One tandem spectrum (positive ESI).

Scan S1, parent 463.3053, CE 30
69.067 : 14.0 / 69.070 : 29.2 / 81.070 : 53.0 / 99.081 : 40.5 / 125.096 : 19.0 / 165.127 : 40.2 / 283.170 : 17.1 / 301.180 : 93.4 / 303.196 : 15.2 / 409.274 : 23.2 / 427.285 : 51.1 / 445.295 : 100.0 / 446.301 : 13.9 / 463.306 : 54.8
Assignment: Ion formula C27H43O6+; adduct and structure open. Likely class: Steroids and steroid derivatives. It comes off at 7.2 min.
Assigned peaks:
  463.306: precursor
  445.295: C27H41O5+
  427.285: C27H39O4+
  409.274: C27H37O3+
  303.196: C19H27O3+
  301.180: C19H25O3+
  165.127: C11H17O+
  125.096: C8H13O+
  99.081: C6H11O+
  81.070: C6H9+
  69.070: C5H9+

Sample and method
Acquired on: Thermo Scientific Q Exactive Plus
Repository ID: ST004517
